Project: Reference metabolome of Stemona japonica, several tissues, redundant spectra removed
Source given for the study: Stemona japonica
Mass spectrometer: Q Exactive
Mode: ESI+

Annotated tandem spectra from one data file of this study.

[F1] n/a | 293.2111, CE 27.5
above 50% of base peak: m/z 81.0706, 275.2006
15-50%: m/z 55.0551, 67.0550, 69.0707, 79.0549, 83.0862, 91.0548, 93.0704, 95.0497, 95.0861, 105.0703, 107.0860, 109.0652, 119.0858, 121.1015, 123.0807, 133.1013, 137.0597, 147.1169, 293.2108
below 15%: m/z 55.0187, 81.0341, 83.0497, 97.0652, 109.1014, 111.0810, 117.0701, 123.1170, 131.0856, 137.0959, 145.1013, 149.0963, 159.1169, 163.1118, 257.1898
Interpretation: Ion formula C18H29O3+; adduct and structure open.
Fragment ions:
  m/z 55.0187 C3H3O+
  m/z 55.0551 C4H7+
  m/z 67.0550 C5H7+
  m/z 69.0707 C5H9+
  m/z 79.0549 C6H7+
  m/z 81.0341 C5H5O+
  m/z 81.0706 C6H9+
  m/z 83.0497 C5H7O+
  m/z 83.0862 C6H11+
  m/z 91.0548 C7H7+
  m/z 93.0704 C7H9+
  m/z 95.0497 C6H7O+ (C12H22O2 lost)
  m/z 95.0861 C7H11+ (C11H18O3 lost)
  m/z 97.0652 C6H9O+ (C12H20O2 lost)
  m/z 105.0703 C8H9+ (C10H20O3 lost)
  m/z 107.0860 C8H11+ (C10H18O3 lost)
  m/z 109.0652 C7H9O+ (C11H20O2 lost)
  m/z 109.1014 C8H13+ (C10H16O3 lost)
  m/z 111.0810 C7H11O+ (C11H18O2 lost)
  m/z 117.0701 C9H9+ (C9H20O3 lost)
  m/z 119.0858 C9H11+ (C9H18O3 lost)
  m/z 121.1015 C9H13+ (C9H16O3 lost)
  m/z 123.0807 C8H11O+ (C10H18O2 lost)
  m/z 123.1170 C9H15+ (C9H14O3 lost)
  m/z 131.0856 C10H11+ (C8H18O3 lost)
  m/z 133.1013 C10H13+ (C8H16O3 lost)
  m/z 137.0597 C8H9O2+ (C10H20O lost)
  m/z 137.0959 C9H13O+ (C9H16O2 lost)
  m/z 145.1013 C11H13+ (C7H16O3 lost)
  m/z 147.1169 C11H15+ (C7H14O3 lost)
  m/z 149.0963 C10H13O+ (C8H16O2 lost)
  m/z 159.1169 C12H15+ (C6H14O3 lost)
  m/z 163.1118 C11H15O+ (C7H14O2 lost)
  m/z 257.1898 C18H25O+ (2 H2O lost)
  m/z 275.2006 C18H27O2+ (H2O lost)
  m/z 293.2108 precursor

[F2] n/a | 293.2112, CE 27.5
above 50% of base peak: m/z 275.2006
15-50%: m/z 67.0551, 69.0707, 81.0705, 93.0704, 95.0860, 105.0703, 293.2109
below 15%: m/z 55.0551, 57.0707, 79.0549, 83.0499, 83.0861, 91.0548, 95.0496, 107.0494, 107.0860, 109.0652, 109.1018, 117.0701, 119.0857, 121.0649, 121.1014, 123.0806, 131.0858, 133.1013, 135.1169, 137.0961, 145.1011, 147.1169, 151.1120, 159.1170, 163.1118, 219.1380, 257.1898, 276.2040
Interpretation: C18H29O3+; most likely C18H28O3 as [M+H]+. No structure assigned. Class: Fatty Acyls.
Fragment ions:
  m/z 55.0551 C4H7+
  m/z 57.0707 C4H9+
  m/z 67.0551 C5H7+
  m/z 69.0707 C5H9+
  m/z 79.0549 C6H7+
  m/z 81.0705 C6H9+
  m/z 83.0499 C5H7O+
  m/z 83.0861 C6H11+
  m/z 91.0548 C7H7+
  m/z 93.0704 C7H9+
  m/z 95.0496 C6H7O+ (C12H22O2 lost)
  m/z 95.0860 C7H11+ (C11H18O3 lost)
  m/z 105.0703 C8H9+ (C10H20O3 lost)
  m/z 107.0494 C7H7O+ (C11H22O2 lost)
  m/z 107.0860 C8H11+ (C10H18O3 lost)
  m/z 109.0652 C7H9O+ (C11H20O2 lost)
  m/z 109.1018 C8H13+ (C10H16O3 lost)
  m/z 117.0701 C9H9+ (C9H20O3 lost)
  m/z 119.0857 C9H11+ (C9H18O3 lost)
  m/z 121.0649 C8H9O+ (C10H20O2 lost)
  m/z 121.1014 C9H13+ (C9H16O3 lost)
  m/z 123.0806 C8H11O+ (C10H18O2 lost)
  m/z 131.0858 C10H11+ (C8H18O3 lost)
  m/z 133.1013 C10H13+ (C8H16O3 lost)
  m/z 135.1169 C10H15+ (C8H14O3 lost)
  m/z 137.0961 C9H13O+ (C9H16O2 lost)
  m/z 145.1011 C11H13+ (C7H16O3 lost)
  m/z 147.1169 C11H15+ (C7H14O3 lost)
  m/z 151.1120 C10H15O+ (C8H14O2 lost)
  m/z 159.1170 C12H15+ (C6H14O3 lost)
  m/z 163.1118 C11H15O+ (C7H14O2 lost)
  m/z 219.1380 C14H19O2+ (C4H10O lost)
  m/z 257.1898 C18H25O+ (2 H2O lost)
  m/z 275.2006 C18H27O2+ (H2O lost)
  m/z 293.2109 precursor

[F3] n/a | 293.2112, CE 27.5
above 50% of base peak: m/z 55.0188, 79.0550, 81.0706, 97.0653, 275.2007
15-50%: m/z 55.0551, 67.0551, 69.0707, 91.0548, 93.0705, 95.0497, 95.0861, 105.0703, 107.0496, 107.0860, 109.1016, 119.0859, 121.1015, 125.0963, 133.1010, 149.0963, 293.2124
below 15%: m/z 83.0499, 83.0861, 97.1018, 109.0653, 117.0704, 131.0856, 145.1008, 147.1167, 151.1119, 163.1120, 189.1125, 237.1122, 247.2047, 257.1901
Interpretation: Ion formula C18H29O3+; adduct and structure open.
Fragment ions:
  m/z 55.0188 C3H3O+
  m/z 55.0551 C4H7+
  m/z 67.0551 C5H7+
  m/z 69.0707 C5H9+
  m/z 79.0550 C6H7+
  m/z 81.0706 C6H9+
  m/z 83.0499 C5H7O+
  m/z 83.0861 C6H11+
  m/z 91.0548 C7H7+
  m/z 93.0705 C7H9+
  m/z 95.0497 C6H7O+ (C12H22O2 lost)
  m/z 95.0861 C7H11+ (C11H18O3 lost)
  m/z 97.0653 C6H9O+ (C12H20O2 lost)
  m/z 97.1018 C7H13+ (C11H16O3 lost)
  m/z 105.0703 C8H9+ (C10H20O3 lost)
  m/z 107.0496 C7H7O+ (C11H22O2 lost)
  m/z 107.0860 C8H11+ (C10H18O3 lost)
  m/z 109.0653 C7H9O+ (C11H20O2 lost)
  m/z 109.1016 C8H13+ (C10H16O3 lost)
  m/z 117.0704 C9H9+ (C9H20O3 lost)
  m/z 119.0859 C9H11+ (C9H18O3 lost)
  m/z 121.1015 C9H13+ (C9H16O3 lost)
  m/z 125.0963 C8H13O+ (C10H16O2 lost)
  m/z 131.0856 C10H11+ (C8H18O3 lost)
  m/z 133.1010 C10H13+ (C8H16O3 lost)
  m/z 145.1008 C11H13+ (C7H16O3 lost)
  m/z 147.1167 C11H15+ (C7H14O3 lost)
  m/z 149.0963 C10H13O+ (C8H16O2 lost)
  m/z 151.1119 C10H15O+ (C8H14O2 lost)
  m/z 163.1120 C11H15O+ (C7H14O2 lost)
  m/z 257.1901 C18H25O+ (2 H2O lost)
  m/z 275.2007 C18H27O2+ (H2O lost)
  m/z 293.2124 precursor

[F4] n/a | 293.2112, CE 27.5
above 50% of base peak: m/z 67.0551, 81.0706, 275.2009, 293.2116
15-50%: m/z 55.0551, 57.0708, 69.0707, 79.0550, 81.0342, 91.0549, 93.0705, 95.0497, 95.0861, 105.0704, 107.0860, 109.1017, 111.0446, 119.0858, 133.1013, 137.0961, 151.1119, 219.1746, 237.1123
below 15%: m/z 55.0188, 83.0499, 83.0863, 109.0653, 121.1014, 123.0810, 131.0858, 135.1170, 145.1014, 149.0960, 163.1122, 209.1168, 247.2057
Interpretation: Ion formula C18H29O3+; adduct and structure open.
Fragment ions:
  m/z 55.0188 C3H3O+
  m/z 55.0551 C4H7+
  m/z 57.0708 C4H9+
  m/z 67.0551 C5H7+
  m/z 69.0707 C5H9+
  m/z 79.0550 C6H7+
  m/z 81.0342 C5H5O+
  m/z 81.0706 C6H9+
  m/z 83.0499 C5H7O+
  m/z 83.0863 C6H11+
  m/z 91.0549 C7H7+
  m/z 93.0705 C7H9+
  m/z 95.0497 C6H7O+ (C12H22O2 lost)
  m/z 95.0861 C7H11+ (C11H18O3 lost)
  m/z 105.0704 C8H9+ (C10H20O3 lost)
  m/z 107.0860 C8H11+ (C10H18O3 lost)
  m/z 109.0653 C7H9O+ (C11H20O2 lost)
  m/z 109.1017 C8H13+ (C10H16O3 lost)
  m/z 111.0446 C6H7O2+ (C12H22O lost)
  m/z 119.0858 C9H11+ (C9H18O3 lost)
  m/z 121.1014 C9H13+ (C9H16O3 lost)
  m/z 123.0810 C8H11O+ (C10H18O2 lost)
  m/z 131.0858 C10H11+ (C8H18O3 lost)
  m/z 133.1013 C10H13+ (C8H16O3 lost)
  m/z 135.1170 C10H15+ (C8H14O3 lost)
  m/z 137.0961 C9H13O+ (C9H16O2 lost)
  m/z 145.1014 C11H13+ (C7H16O3 lost)
  m/z 149.0960 C10H13O+ (C8H16O2 lost)
  m/z 151.1119 C10H15O+ (C8H14O2 lost)
  m/z 163.1122 C11H15O+ (C7H14O2 lost)
  m/z 209.1168 C12H17O3+ (C6H12 lost)
  m/z 219.1746 C15H23O+ (C3H6O2 lost)
  m/z 247.2057 C17H27O+ (CH2O2 lost)
  m/z 275.2009 C18H27O2+ (H2O lost)
  m/z 293.2116 precursor

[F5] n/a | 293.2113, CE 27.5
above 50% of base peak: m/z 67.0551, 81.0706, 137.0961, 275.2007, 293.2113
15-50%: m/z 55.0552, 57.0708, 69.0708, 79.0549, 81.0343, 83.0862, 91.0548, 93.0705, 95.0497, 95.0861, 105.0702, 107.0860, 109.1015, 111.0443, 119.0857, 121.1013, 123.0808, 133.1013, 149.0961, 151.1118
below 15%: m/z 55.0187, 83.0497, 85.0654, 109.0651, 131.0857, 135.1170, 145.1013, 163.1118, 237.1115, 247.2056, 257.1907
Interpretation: Ion formula C18H29O3+; adduct and structure open.
Fragment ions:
  m/z 55.0187 C3H3O+
  m/z 55.0552 C4H7+
  m/z 57.0708 C4H9+
  m/z 67.0551 C5H7+
  m/z 69.0708 C5H9+
  m/z 79.0549 C6H7+
  m/z 81.0343 C5H5O+
  m/z 81.0706 C6H9+
  m/z 83.0497 C5H7O+
  m/z 83.0862 C6H11+
  m/z 85.0654 C5H9O+
  m/z 91.0548 C7H7+
  m/z 93.0705 C7H9+
  m/z 95.0497 C6H7O+ (C12H22O2 lost)
  m/z 95.0861 C7H11+ (C11H18O3 lost)
  m/z 105.0702 C8H9+ (C10H20O3 lost)
  m/z 107.0860 C8H11+ (C10H18O3 lost)
  m/z 109.0651 C7H9O+ (C11H20O2 lost)
  m/z 109.1015 C8H13+ (C10H16O3 lost)
  m/z 111.0443 C6H7O2+ (C12H22O lost)
  m/z 119.0857 C9H11+ (C9H18O3 lost)
  m/z 121.1013 C9H13+ (C9H16O3 lost)
  m/z 123.0808 C8H11O+ (C10H18O2 lost)
  m/z 131.0857 C10H11+ (C8H18O3 lost)
  m/z 133.1013 C10H13+ (C8H16O3 lost)
  m/z 135.1170 C10H15+ (C8H14O3 lost)
  m/z 137.0961 C9H13O+ (C9H16O2 lost)
  m/z 145.1013 C11H13+ (C7H16O3 lost)
  m/z 149.0961 C10H13O+ (C8H16O2 lost)
  m/z 151.1118 C10H15O+ (C8H14O2 lost)
  m/z 163.1118 C11H15O+ (C7H14O2 lost)
  m/z 247.2056 C17H27O+ (CH2O2 lost)
  m/z 257.1907 C18H25O+ (2 H2O lost)
  m/z 275.2007 C18H27O2+ (H2O lost)
  m/z 293.2113 precursor

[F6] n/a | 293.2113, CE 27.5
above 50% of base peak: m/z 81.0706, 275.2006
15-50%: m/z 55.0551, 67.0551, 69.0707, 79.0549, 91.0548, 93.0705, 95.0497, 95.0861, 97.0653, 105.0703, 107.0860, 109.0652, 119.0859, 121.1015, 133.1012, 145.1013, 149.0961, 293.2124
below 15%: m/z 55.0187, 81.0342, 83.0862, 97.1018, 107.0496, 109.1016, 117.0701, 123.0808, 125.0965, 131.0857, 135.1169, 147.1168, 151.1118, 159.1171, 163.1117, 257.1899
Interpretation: Ion formula C18H29O3+; adduct and structure open.
Fragment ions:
  m/z 55.0187 C3H3O+
  m/z 55.0551 C4H7+
  m/z 67.0551 C5H7+
  m/z 69.0707 C5H9+
  m/z 79.0549 C6H7+
  m/z 81.0342 C5H5O+
  m/z 81.0706 C6H9+
  m/z 83.0862 C6H11+
  m/z 91.0548 C7H7+
  m/z 93.0705 C7H9+
  m/z 95.0497 C6H7O+ (C12H22O2 lost)
  m/z 95.0861 C7H11+ (C11H18O3 lost)
  m/z 97.0653 C6H9O+ (C12H20O2 lost)
  m/z 97.1018 C7H13+ (C11H16O3 lost)
  m/z 105.0703 C8H9+ (C10H20O3 lost)
  m/z 107.0496 C7H7O+ (C11H22O2 lost)
  m/z 107.0860 C8H11+ (C10H18O3 lost)
  m/z 109.0652 C7H9O+ (C11H20O2 lost)
  m/z 109.1016 C8H13+ (C10H16O3 lost)
  m/z 117.0701 C9H9+ (C9H20O3 lost)
  m/z 119.0859 C9H11+ (C9H18O3 lost)
  m/z 121.1015 C9H13+ (C9H16O3 lost)
  m/z 123.0808 C8H11O+ (C10H18O2 lost)
  m/z 125.0965 C8H13O+ (C10H16O2 lost)
  m/z 131.0857 C10H11+ (C8H18O3 lost)
  m/z 133.1012 C10H13+ (C8H16O3 lost)
  m/z 135.1169 C10H15+ (C8H14O3 lost)
  m/z 145.1013 C11H13+ (C7H16O3 lost)
  m/z 147.1168 C11H15+ (C7H14O3 lost)
  m/z 149.0961 C10H13O+ (C8H16O2 lost)
  m/z 151.1118 C10H15O+ (C8H14O2 lost)
  m/z 159.1171 C12H15+ (C6H14O3 lost)
  m/z 163.1117 C11H15O+ (C7H14O2 lost)
  m/z 257.1899 C18H25O+ (2 H2O lost)
  m/z 275.2006 C18H27O2+ (H2O lost)
  m/z 293.2124 precursor

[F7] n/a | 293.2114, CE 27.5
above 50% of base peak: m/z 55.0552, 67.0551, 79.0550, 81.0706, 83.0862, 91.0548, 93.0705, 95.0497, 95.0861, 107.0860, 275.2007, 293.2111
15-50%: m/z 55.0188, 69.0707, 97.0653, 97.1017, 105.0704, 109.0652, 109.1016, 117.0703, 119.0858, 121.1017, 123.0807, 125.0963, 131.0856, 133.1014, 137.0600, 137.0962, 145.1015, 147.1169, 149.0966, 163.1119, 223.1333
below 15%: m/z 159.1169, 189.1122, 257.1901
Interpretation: Ion formula C18H29O3+; adduct and structure open.
Fragment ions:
  m/z 55.0188 C3H3O+
  m/z 55.0552 C4H7+
  m/z 67.0551 C5H7+
  m/z 69.0707 C5H9+
  m/z 79.0550 C6H7+
  m/z 81.0706 C6H9+
  m/z 83.0862 C6H11+
  m/z 91.0548 C7H7+
  m/z 93.0705 C7H9+
  m/z 95.0497 C6H7O+ (C12H22O2 lost)
  m/z 95.0861 C7H11+ (C11H18O3 lost)
  m/z 97.0653 C6H9O+ (C12H20O2 lost)
  m/z 97.1017 C7H13+ (C11H16O3 lost)
  m/z 105.0704 C8H9+ (C10H20O3 lost)
  m/z 107.0860 C8H11+ (C10H18O3 lost)
  m/z 109.0652 C7H9O+ (C11H20O2 lost)
  m/z 109.1016 C8H13+ (C10H16O3 lost)
  m/z 117.0703 C9H9+ (C9H20O3 lost)
  m/z 119.0858 C9H11+ (C9H18O3 lost)
  m/z 121.1017 C9H13+ (C9H16O3 lost)
  m/z 123.0807 C8H11O+ (C10H18O2 lost)
  m/z 125.0963 C8H13O+ (C10H16O2 lost)
  m/z 131.0856 C10H11+ (C8H18O3 lost)
  m/z 133.1014 C10H13+ (C8H16O3 lost)
  m/z 137.0600 C8H9O2+ (C10H20O lost)
  m/z 137.0962 C9H13O+ (C9H16O2 lost)
  m/z 145.1015 C11H13+ (C7H16O3 lost)
  m/z 147.1169 C11H15+ (C7H14O3 lost)
  m/z 149.0966 C10H13O+ (C8H16O2 lost)
  m/z 159.1169 C12H15+ (C6H14O3 lost)
  m/z 163.1119 C11H15O+ (C7H14O2 lost)
  m/z 223.1333 C13H19O3+ (C5H10 lost)
  m/z 257.1901 C18H25O+ (2 H2O lost)
  m/z 275.2007 C18H27O2+ (H2O lost)
  m/z 293.2111 precursor

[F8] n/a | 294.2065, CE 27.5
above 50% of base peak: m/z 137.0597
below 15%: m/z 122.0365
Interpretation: Ion formula C17H28NO3+; adduct and structure open.
Fragment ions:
  m/z 137.0597 C8H9O2+ (C9H19NO lost)

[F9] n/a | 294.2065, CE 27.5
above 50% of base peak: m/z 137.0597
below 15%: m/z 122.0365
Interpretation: Ion formula C17H28NO3+; adduct and structure open.
Fragment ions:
  m/z 137.0597 C8H9O2+ (C9H19NO lost)

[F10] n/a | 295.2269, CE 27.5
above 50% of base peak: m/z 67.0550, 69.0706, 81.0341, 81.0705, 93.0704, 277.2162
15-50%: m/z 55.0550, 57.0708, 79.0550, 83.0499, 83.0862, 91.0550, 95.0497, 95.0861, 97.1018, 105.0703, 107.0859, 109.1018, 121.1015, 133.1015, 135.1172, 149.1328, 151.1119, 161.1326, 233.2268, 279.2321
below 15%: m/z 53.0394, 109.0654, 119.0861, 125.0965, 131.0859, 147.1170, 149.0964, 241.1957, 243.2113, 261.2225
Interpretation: Ion formula C18H31O3+; adduct and structure open.
Fragment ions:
  m/z 53.0394 C4H5+
  m/z 55.0550 C4H7+
  m/z 57.0708 C4H9+
  m/z 67.0550 C5H7+
  m/z 69.0706 C5H9+
  m/z 79.0550 C6H7+
  m/z 81.0341 C5H5O+
  m/z 81.0705 C6H9+
  m/z 83.0499 C5H7O+
  m/z 83.0862 C6H11+
  m/z 91.0550 C7H7+
  m/z 93.0704 C7H9+
  m/z 95.0497 C6H7O+
  m/z 95.0861 C7H11+
  m/z 97.1018 C7H13+ (C11H18O3 lost)
  m/z 105.0703 C8H9+ (C10H22O3 lost)
  m/z 107.0859 C8H11+ (C10H20O3 lost)
  m/z 109.0654 C7H9O+ (C11H22O2 lost)
  m/z 109.1018 C8H13+ (C10H18O3 lost)
  m/z 119.0861 C9H11+ (C9H20O3 lost)
  m/z 121.1015 C9H13+ (C9H18O3 lost)
  m/z 125.0965 C8H13O+ (C10H18O2 lost)
  m/z 131.0859 C10H11+ (C8H20O3 lost)
  m/z 133.1015 C10H13+ (C8H18O3 lost)
  m/z 135.1172 C10H15+ (C8H16O3 lost)
  m/z 147.1170 C11H15+ (C7H16O3 lost)
  m/z 149.0964 C10H13O+ (C8H18O2 lost)
  m/z 149.1328 C11H17+ (C7H14O3 lost)
  m/z 151.1119 C10H15O+ (C8H16O2 lost)
  m/z 161.1326 C12H17+ (C6H14O3 lost)
  m/z 233.2268 C17H29+ (CH2O3 lost)
  m/z 241.1957 C18H25+ (3 H2O lost)
  m/z 277.2162 C18H29O2+ (H2O lost)

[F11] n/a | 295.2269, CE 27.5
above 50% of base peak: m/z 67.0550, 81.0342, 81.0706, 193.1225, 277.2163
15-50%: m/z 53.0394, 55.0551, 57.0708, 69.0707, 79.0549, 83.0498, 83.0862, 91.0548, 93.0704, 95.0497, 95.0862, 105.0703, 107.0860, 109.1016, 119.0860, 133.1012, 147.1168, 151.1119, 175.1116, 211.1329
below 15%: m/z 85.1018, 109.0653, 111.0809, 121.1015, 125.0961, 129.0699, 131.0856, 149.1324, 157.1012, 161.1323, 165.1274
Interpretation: Ion formula C18H31O3+; adduct and structure open.
Fragment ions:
  m/z 53.0394 C4H5+
  m/z 55.0551 C4H7+
  m/z 57.0708 C4H9+
  m/z 67.0550 C5H7+
  m/z 69.0707 C5H9+
  m/z 79.0549 C6H7+
  m/z 81.0342 C5H5O+
  m/z 81.0706 C6H9+
  m/z 83.0498 C5H7O+
  m/z 83.0862 C6H11+
  m/z 85.1018 C6H13+
  m/z 91.0548 C7H7+
  m/z 93.0704 C7H9+
  m/z 95.0497 C6H7O+
  m/z 95.0862 C7H11+
  m/z 105.0703 C8H9+ (C10H22O3 lost)
  m/z 107.0860 C8H11+ (C10H20O3 lost)
  m/z 109.0653 C7H9O+ (C11H22O2 lost)
  m/z 109.1016 C8H13+ (C10H18O3 lost)
  m/z 111.0809 C7H11O+ (C11H20O2 lost)
  m/z 119.0860 C9H11+ (C9H20O3 lost)
  m/z 121.1015 C9H13+ (C9H18O3 lost)
  m/z 125.0961 C8H13O+ (C10H18O2 lost)
  m/z 129.0699 C10H9+ (C8H22O3 lost)
  m/z 131.0856 C10H11+ (C8H20O3 lost)
  m/z 133.1012 C10H13+ (C8H18O3 lost)
  m/z 147.1168 C11H15+ (C7H16O3 lost)
  m/z 149.1324 C11H17+ (C7H14O3 lost)
  m/z 151.1119 C10H15O+ (C8H16O2 lost)
  m/z 157.1012 C12H13+ (C6H18O3 lost)
  m/z 161.1323 C12H17+ (C6H14O3 lost)
  m/z 165.1274 C11H17O+ (C7H14O2 lost)
  m/z 193.1225 C12H17O2+ (C6H14O lost)
  m/z 211.1329 C12H19O3+ (C6H12 lost)
  m/z 277.2163 C18H29O2+ (H2O lost)

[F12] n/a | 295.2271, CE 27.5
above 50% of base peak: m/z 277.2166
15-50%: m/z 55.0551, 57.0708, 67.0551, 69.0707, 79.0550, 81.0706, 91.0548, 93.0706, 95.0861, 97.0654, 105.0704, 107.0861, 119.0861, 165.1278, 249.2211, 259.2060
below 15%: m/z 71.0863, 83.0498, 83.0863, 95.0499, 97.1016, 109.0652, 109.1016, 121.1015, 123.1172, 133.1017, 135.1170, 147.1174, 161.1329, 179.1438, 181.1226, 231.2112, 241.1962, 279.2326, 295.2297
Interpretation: C18H31O3+; most likely C18H30O3 as [M+H]+. No structure assigned.
Fragment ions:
  m/z 55.0551 C4H7+
  m/z 57.0708 C4H9+
  m/z 67.0551 C5H7+
  m/z 69.0707 C5H9+
  m/z 71.0863 C5H11+
  m/z 79.0550 C6H7+
  m/z 81.0706 C6H9+
  m/z 83.0498 C5H7O+
  m/z 83.0863 C6H11+
  m/z 91.0548 C7H7+
  m/z 93.0706 C7H9+
  m/z 95.0499 C6H7O+
  m/z 95.0861 C7H11+
  m/z 97.0654 C6H9O+ (C12H22O2 lost)
  m/z 97.1016 C7H13+ (C11H18O3 lost)
  m/z 105.0704 C8H9+ (C10H22O3 lost)
  m/z 107.0861 C8H11+ (C10H20O3 lost)
  m/z 109.0652 C7H9O+ (C11H22O2 lost)
  m/z 109.1016 C8H13+ (C10H18O3 lost)
  m/z 119.0861 C9H11+ (C9H20O3 lost)
  m/z 121.1015 C9H13+ (C9H18O3 lost)
  m/z 123.1172 C9H15+ (C9H16O3 lost)
  m/z 133.1017 C10H13+ (C8H18O3 lost)
  m/z 135.1170 C10H15+ (C8H16O3 lost)
  m/z 147.1174 C11H15+ (C7H16O3 lost)
  m/z 161.1329 C12H17+ (C6H14O3 lost)
  m/z 165.1278 C11H17O+ (C7H14O2 lost)
  m/z 179.1438 C12H19O+ (C6H12O2 lost)
  m/z 181.1226 C11H17O2+ (C7H14O lost)
  m/z 231.2112 C17H27+ (CH2O2 + H2O lost)
  m/z 241.1962 C18H25+ (3 H2O lost)
  m/z 249.2211 C17H29O+ (CH2O2 lost)
  m/z 259.2060 C18H27O+ (2 H2O lost)
  m/z 277.2166 C18H29O2+ (H2O lost)
  m/z 295.2297 precursor
